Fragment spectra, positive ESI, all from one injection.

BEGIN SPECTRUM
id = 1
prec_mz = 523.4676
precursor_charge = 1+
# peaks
95.0849 ... 100 <C7H11+>
97.1005 ... 22 <C7H13+>
109.1006 ... 63 <C8H13+>
111.1162 ... 11 <C8H15+>
123.1164 ... 29 <C9H15+>
137.1320 ... 11 <C10H17+>
151.1476 ... 3
211.2042 ... 8 <C14H27O+>
239.2373 ... 4
523.4679 ... 14 <C33H63O4+ precursor>
END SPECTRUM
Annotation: The ion is C33H63O4+. Confidence 0.96. Retention time: 4307 s.

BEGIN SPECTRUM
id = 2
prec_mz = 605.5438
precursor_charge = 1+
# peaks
93.0694 ... 10 <C7H9+>
95.0850 ... 65 <C7H11+>
96.0884 ... 9
97.1006 ... 36 <C7H13+>
107.0851 ... 10 <C8H11+>
109.1008 ... 49 <C8H13+>
111.1164 ... 18 <C8H15+>
121.1009 ... 32 <C9H13+>
123.1164 ... 22 <C9H15+>
135.1165 ... 33 <C10H15+>
136.1198 ... 8
137.1321 ... 11 <C10H17+>
149.1322 ... 17 <C11H17+>
151.1478 ... 7 <C11H19+>
247.2414 ... 12 <C18H31+>
265.2520 ... 21 <C18H33O+>
266.2553 ... 11
605.5456 ... 100 <C39H73O4+ precursor>
END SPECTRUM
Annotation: The ion is C39H73O4+. Confidence 0.96. Retention time: 4277 s.

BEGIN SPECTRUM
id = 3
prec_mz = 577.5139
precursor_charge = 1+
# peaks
93.0695 ... 4 <C7H9+>
95.0850 ... 31 <C7H11+>
97.1006 ... 15 <C7H13+>
107.0851 ... 4 <C8H11+>
109.1008 ... 24 <C8H13+>
111.1164 ... 7 <C8H15+>
121.1009 ... 14 <C9H13+>
123.1165 ... 13 <C9H15+>
135.1165 ... 14 <C10H15+>
137.1322 ... 6 <C10H17+>
149.1322 ... 7 <C11H17+>
151.1478 ... 4 <C11H19+>
163.1479 ... 3 <C12H19+>
165.1635 ... 4 <C12H21+>
239.2364 ... 11 <C16H31O+>
247.2413 ... 7 <C18H31+>
265.2520 ... 16 <C18H33O+>
577.5172 ... 100 <C37H69O4+ precursor>
END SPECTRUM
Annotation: The ion is C37H69O4+. Likely class: Glycerolipids. Confidence 1.00. Retention time: 4283 s.

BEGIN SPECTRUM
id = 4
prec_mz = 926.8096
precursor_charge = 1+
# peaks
91.0537 ... 33 <C7H7+>
95.0850 ... 44 <C7H11+>
105.0694 ... 27 <C8H9+>
109.1008 ... 32 <C8H13+>
119.0851 ... 33 <C9H11+>
121.1008 ... 23 <C9H13+>
131.0852 ... 28 <C10H11+>
133.1009 ... 33 <C10H13+>
203.1789 ... 51 <C15H23+>
269.2257 ... 22 <C20H29+>
339.2887 ... 36 <C21H39O3+>
341.3040 ... 47 <C21H41O3+>
579.5334 ... 63 <C37H71O4+>
605.5493 ... 100 <C39H73O4+>
606.5515 ... 34
625.5173 ... 64 <C41H69O4+>
627.5331 ... 23 <C41H71O4+>
653.5486 ... 41 <C43H73O4+>
END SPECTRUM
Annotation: Lipid: TG 56:5 (C59H104O6, [M+NH4]+). Sum composition; the individual chains are not resolved. Retention time: 4279 s.

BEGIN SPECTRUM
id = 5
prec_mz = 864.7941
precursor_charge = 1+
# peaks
95.0849 ... 28 <C7H11+>
97.1006 ... 15 <C7H13+>
109.1007 ... 24 <C8H13+>
123.1164 ... 15 <C9H15+>
239.2364 ... 11 <C16H31O+>
265.2517 ... 15 <C18H33O+>
293.2254 ... 18 <C22H29+>
311.2359 ... 64 <C22H31O+>
564.5048 ... 15
565.5170 ... 51 <C36H69O4+>
566.5201 ... 100
577.5168 ... 42 <C37H69O4+>
578.5207 ... 91
579.5251 ... 12
591.5322 ... 41 <C38H71O4+>
592.5356 ... 100
593.5399 ... 13
606.5513 ... 12
END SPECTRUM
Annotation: [M+NH4]+ of TG 51:1, C54H102O6 (rule-based lipid annotation). Retention time: 4288 s.

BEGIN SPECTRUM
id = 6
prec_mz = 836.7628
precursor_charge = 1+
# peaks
95.0848 ... 24 <C7H11+>
97.1006 ... 8 <C7H13+>
109.1006 ... 17 <C8H13+>
111.1158 ... 5 <C8H15+>
123.1162 ... 9 <C9H15+>
137.1320 ... 7 <C10H17+>
184.0724 ... 7
239.2352 ... 9 <C16H31O+>
265.2515 ... 16 <C18H33O+>
311.2343 ... 7
523.4666 ... 6
537.4848 ... 90 <C34H65O4+>
549.4853 ... 39 <C35H65O4+>
551.5005 ... 7 <C35H67O4+>
563.5005 ... 100 <C36H67O4+>
565.5161 ... 16 <C36H69O4+>
577.5167 ... 58 <C37H69O4+>
591.5314 ... 32 <C38H71O4+>
END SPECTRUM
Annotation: Level 3: TG 49:1 | C52H98O6 | [M+NH4]+. Only the total of carbons and double bonds is known. Retention time: 4245 s.

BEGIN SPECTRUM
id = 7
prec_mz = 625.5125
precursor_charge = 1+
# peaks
203.1247 ... 4
269.1940 ... 5
313.2799 ... 7
339.2888 ... 100 <C21H39O3+>
369.3229 ... 3
END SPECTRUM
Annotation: The ion is C39H70NaO4+. Another ion of the same compound would help confirm this. Confidence 0.98. Retention time: 4291 s.

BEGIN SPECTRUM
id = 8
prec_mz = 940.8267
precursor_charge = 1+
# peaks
91.0537 ... 37 <C7H7+>
95.0850 ... 59 <C7H11+>
105.0694 ... 30 <C8H9+>
109.1007 ... 44 <C8H13+>
119.0851 ... 39 <C9H11+>
131.0852 ... 39 <C10H11+>
133.1008 ... 36 <C10H13+>
201.1632 ... 29 <C15H21+>
203.1788 ... 52 <C15H23+>
313.2516 ... 34 <C22H33O+>
341.3040 ... 39 <C21H41O3+>
593.5486 ... 100 <C38H73O4+>
594.5525 ... 35
619.5636 ... 93 <C40H75O4+>
620.5670 ... 36
639.5328 ... 68 <C42H71O4+>
640.5360 ... 28
653.5481 ... 54 <C43H73O4+>
END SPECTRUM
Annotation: triacylglycerol; TG 57:5; C60H106O6; [M+NH4]+. Sum composition; the individual chains are not resolved. Retention time: 4298 s.

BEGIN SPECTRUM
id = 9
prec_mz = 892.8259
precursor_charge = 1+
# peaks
95.0848 ... 30 <C7H11+>
97.1003 ... 12 <C7H13+>
109.1005 ... 20 <C8H13+>
111.1162 ... 6 <C8H15+>
121.1007 ... 8 <C9H13+>
123.1164 ... 12 <C9H15+>
137.1322 ... 8 <C10H17+>
239.2359 ... 7 <C16H31O+>
265.2515 ... 14 <C18H33O+>
293.2247 ... 7 <C22H29+>
311.2360 ... 42 <C22H31O+>
565.5115 ... 16
577.5170 ... 26 <C37H69O4+>
579.5330 ... 24 <C37H71O4+>
591.5321 ... 100 <C38H71O4+>
593.5483 ... 99 <C38H73O4+>
605.5484 ... 84 <C39H73O4+>
619.5623 ... 62 <C40H75O4+>
END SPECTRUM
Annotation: Level 3: TG 53:1 | C56H106O6 | [M+NH4]+. Sum composition; the individual chains are not resolved. Retention time: 4331 s.

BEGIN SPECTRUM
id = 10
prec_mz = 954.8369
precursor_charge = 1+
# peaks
91.0537 ... 31 <C7H7+>
93.0694 ... 43 <C7H9+>
95.0850 ... 100 <C7H11+>
97.1006 ... 36 <C7H13+>
105.0694 ... 23 <C8H9+>
107.0851 ... 38 <C8H11+>
109.1007 ... 68 <C8H13+>
111.1163 ... 19 <C8H15+>
119.0851 ... 22 <C9H11+>
121.1008 ... 65 <C9H13+>
123.1164 ... 31 <C9H15+>
131.0852 ... 24 <C10H11+>
133.1008 ... 21 <C10H13+>
135.1165 ... 54 <C10H15+>
149.1322 ... 27 <C11H17+>
265.2517 ... 22 <C18H33O+>
603.5319 ... 16 <C39H71O4+>
655.5640 ... 33 <C43H75O4+>
END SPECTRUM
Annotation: [M+NH4]+ of TG 58:5, C61H108O6 (rule-based lipid annotation). Sum composition; the individual chains are not resolved. Retention time: 4289 s.

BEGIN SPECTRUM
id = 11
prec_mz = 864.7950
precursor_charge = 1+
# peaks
95.0849 ... 19 <C7H11+>
97.1006 ... 8 <C7H13+>
109.1006 ... 14 <C8H13+>
111.1163 ... 7 <C8H15+>
121.1007 ... 6 <C9H13+>
123.1163 ... 10 <C9H15+>
135.1167 ... 5 <C10H15+>
137.1323 ... 7 <C10H17+>
239.2357 ... 10 <C16H31O+>
265.2520 ... 10 <C18H33O+>
311.2356 ... 10 <C22H31O+>
551.4999 ... 16 <C35H67O4+>
563.5007 ... 25 <C36H67O4+>
565.5169 ... 73 <C36H69O4+>
577.5169 ... 64 <C37H69O4+>
579.5259 ... 7
591.5320 ... 100 <C38H71O4+>
605.5527 ... 11
END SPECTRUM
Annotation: triacylglycerol; TG 51:1; C54H102O6; [M+NH4]+. Only the total of carbons and double bonds is known. Retention time: 4292 s.

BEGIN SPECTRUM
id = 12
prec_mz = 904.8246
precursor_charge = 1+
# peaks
95.0853 ... 10 <C7H11+>
109.1006 ... 5 <C8H13+>
132.1625 ... 5
135.1156 ... 7 <C10H15+>
237.0699 ... 6
257.9607 ... 6
265.2519 ... 17 <C18H33O+>
368.0648 ... 6
474.4068 ... 5 <C34H52N+>
500.0928 ... 5
561.2336 ... 5
577.5170 ... 21 <C37H69O4+>
603.5335 ... 59 <C39H71O4+>
605.5479 ... 100 <C39H73O4+>
606.5634 ... 7
631.5585 ... 11
637.7723 ... 5
667.1177 ... 6
END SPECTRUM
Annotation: [M+NH4]+ of TG 54:2, C57H106O6 (rule-based lipid annotation). Only the total of carbons and double bonds is known. Retention time: 4321 s.

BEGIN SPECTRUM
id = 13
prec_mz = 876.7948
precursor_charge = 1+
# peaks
95.0850 ... 15 <C7H11+>
97.1007 ... 6 <C7H13+>
109.1007 ... 12 <C8H13+>
121.1008 ... 8 <C9H13+>
123.1165 ... 8 <C9H15+>
135.1165 ... 8 <C10H15+>
149.1322 ... 4 <C11H17+>
239.2364 ... 8 <C16H31O+>
247.2414 ... 6 <C18H31+>
265.2520 ... 14 <C18H33O+>
313.2727 ... 10 <C19H37O3+>
339.2887 ... 7 <C21H39O3+>
551.5015 ... 7 <C35H67O4+>
575.5022 ... 33 <C37H67O4+>
577.5173 ... 100 <C37H69O4+>
579.5331 ... 24 <C37H71O4+>
603.5332 ... 64 <C39H71O4+>
605.5487 ... 14 <C39H73O4+>
END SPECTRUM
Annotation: Lipid: TG 52:2 (C55H102O6, [M+NH4]+). Only the total of carbons and double bonds is known. Retention time: 4292 s.

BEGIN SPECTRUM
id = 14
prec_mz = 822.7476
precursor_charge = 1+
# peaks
95.0849 ... 13 <C7H11+>
97.1006 ... 5 <C7H13+>
109.1007 ... 10 <C8H13+>
121.1008 ... 6 <C9H13+>
123.1164 ... 7 <C9H15+>
135.1163 ... 6 <C10H15+>
137.1322 ... 5 <C10H17+>
211.2050 ... 6 <C14H27O+>
237.2205 ... 6 <C16H29O+>
239.2362 ... 12 <C16H31O+>
265.2515 ... 5 <C18H33O+>
285.2416 ... 4 <C17H33O3+>
313.2726 ... 10 <C19H37O3+>
521.4543 ... 8 <C33H61O4+>
523.4699 ... 41 <C33H63O4+>
549.4858 ... 100 <C35H65O4+>
551.5011 ... 50 <C35H67O4+>
577.5168 ... 36 <C37H69O4+>
END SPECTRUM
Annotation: Level 3: TG 48:1 | C51H96O6 | [M+NH4]+. Retention time: 4245 s.

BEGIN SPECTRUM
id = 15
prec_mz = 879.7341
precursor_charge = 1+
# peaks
95.0849 ... 2 <C7H11+>
184.0727 ... 3 <C9H12O4+•>
265.2519 ... 2 <C18H33O+>
575.5019 ... 15 <C37H67O4+>
576.5052 ... 4
577.5165 ... 4
597.4836 ... 17
598.4867 ... 5
599.4993 ... 5
601.5171 ... 4
602.5209 ... 1
603.5328 ... 6
604.5361 ... 2
623.4984 ... 6 <C39H68NaO4+>
624.5025 ... 2
625.5147 ... 6
626.5180 ... 2
879.7379 ... 100 <C55H100NaO6+ precursor>
END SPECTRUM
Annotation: Ion C55H100NaO6+, likely [M+Na]+ of C55H100O6; structure open. Confidence 0.97. Retention time: 4240 s.

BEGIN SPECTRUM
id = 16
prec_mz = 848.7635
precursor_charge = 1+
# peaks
95.0848 ... 23 <C7H11+>
97.1005 ... 9 <C7H13+>
109.1006 ... 17 <C8H13+>
121.1007 ... 11 <C9H13+>
123.1163 ... 12 <C9H15+>
135.1164 ... 11 <C10H15+>
137.1320 ... 8 <C10H17+>
239.2360 ... 16 <C16H31O+>
265.2516 ... 12 <C18H33O+>
313.2724 ... 24 <C19H37O3+>
339.2881 ... 7 <C21H39O3+>
547.4703 ... 14 <C35H63O4+>
549.4856 ... 91 <C35H65O4+>
551.5008 ... 57 <C35H67O4+>
575.5012 ... 100 <C37H67O4+>
577.5164 ... 69 <C37H69O4+>
579.5323 ... 9 <C37H71O4+>
603.5327 ... 19 <C39H71O4+>
END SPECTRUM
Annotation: Lipid: TG 50:2 (C53H98O6, [M+NH4]+). Only the total of carbons and double bonds is known. Retention time: 4253 s.

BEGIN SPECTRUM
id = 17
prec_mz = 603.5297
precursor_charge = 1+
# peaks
93.0693 ... 29 <C7H9+>
95.0849 ... 100 <C7H11+>
97.0643 ... 7 <C6H9O+>
97.1006 ... 42 <C7H13+>
107.0850 ... 25 <C8H11+>
109.1007 ... 62 <C8H13+>
111.0801 ... 6 <C7H11O+>
111.1163 ... 17 <C8H15+>
121.1007 ... 56 <C9H13+>
123.1164 ... 26 <C9H15+>
135.1164 ... 53 <C10H15+>
137.1320 ... 9 <C10H17+>
149.1320 ... 23 <C11H17+>
151.1478 ... 6 <C11H19+>
163.1476 ... 9 <C12H19+>
247.2412 ... 10 <C18H31+>
265.2517 ... 10 <C18H33O+>
603.5311 ... 12 <C39H71O4+ precursor>
END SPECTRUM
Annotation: The ion is C39H71O4+. Confidence 1.00. Retention time: 4293 s.

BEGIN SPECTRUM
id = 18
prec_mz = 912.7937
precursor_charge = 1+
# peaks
91.0536 ... 36 <C7H7+>
95.0850 ... 71 <C7H11+>
105.0694 ... 30 <C8H9+>
109.1008 ... 45 <C8H13+>
119.0851 ... 39 <C9H11+>
121.1008 ... 30 <C9H13+>
131.0852 ... 42 <C10H11+>
133.1008 ... 37 <C10H13+>
145.1009 ... 29 <C11H13+>
201.1631 ... 31 <C15H21+>
203.1788 ... 42 <C15H23+>
565.5174 ... 100 <C36H69O4+>
566.5207 ... 37
591.5326 ... 72 <C38H71O4+>
592.5358 ... 31
625.5172 ... 59 <C41H69O4+>
639.5327 ... 58 <C42H71O4+>
640.5363 ... 30
END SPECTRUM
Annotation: Level 3: TG 55:5 | C58H102O6 | [M+NH4]+. Only the total of carbons and double bonds is known. Retention time: 4250 s.

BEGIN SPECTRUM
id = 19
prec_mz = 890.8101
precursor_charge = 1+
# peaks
95.0850 ... 32 <C7H11+>
109.1009 ... 16 <C8H13+>
111.1160 ... 12 <C8H15+>
121.0999 ... 12 <C9H13+>
135.1161 ... 16 <C10H15+>
213.1625 ... 14 <C16H21+>
265.2521 ... 18 <C18H33O+>
283.2397 ... 14
293.2268 ... 27
311.2360 ... 100 <C22H31O+>
577.5152 ... 37 <C37H69O4+>
578.5205 ... 28
591.5329 ... 92 <C38H71O4+>
592.5359 ... 60
603.5302 ... 25 <C39H71O4+>
604.5377 ... 25
617.5472 ... 34 <C40H73O4+>
618.5516 ... 26
END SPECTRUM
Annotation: Lipid: TG 53:2 (C56H104O6, [M+NH4]+). Only the total of carbons and double bonds is known. Retention time: 4293 s.

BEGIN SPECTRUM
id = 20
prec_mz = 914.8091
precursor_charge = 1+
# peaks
95.0849 ... 41 <C7H11+>
109.1007 ... 30 <C8H13+>
121.1007 ... 24 <C9H13+>
123.1164 ... 17 <C9H15+>
135.1164 ... 21 <C10H15+>
149.1320 ... 15 <C11H17+>
265.2518 ... 24 <C18H33O+>
339.2883 ... 21 <C21H39O3+>
577.5165 ... 17 <C37H69O4+>
591.5322 ... 26 <C38H71O4+>
601.5176 ... 39 <C39H69O4+>
603.5328 ... 33 <C39H71O4+>
605.5488 ... 18 <C39H73O4+>
615.5325 ... 100 <C40H71O4+>
616.5361 ... 27
617.5486 ... 34 <C40H73O4+>
629.5482 ... 15 <C41H73O4+>
641.5479 ... 23 <C42H73O4+>
END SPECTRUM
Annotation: [M+NH4]+ of TG 55:4, C58H104O6 (rule-based lipid annotation). Sum composition; the individual chains are not resolved. Retention time: 4269 s.

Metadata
Organism: Homo sapiens
Instrument: LTQ Orbitrap Velos
Sample: material: Calu-3 2B4 cells; method: lipidomics, positive mode; time: 0 hours; treatment: MERS-CoV delta35 mutant infection
Project: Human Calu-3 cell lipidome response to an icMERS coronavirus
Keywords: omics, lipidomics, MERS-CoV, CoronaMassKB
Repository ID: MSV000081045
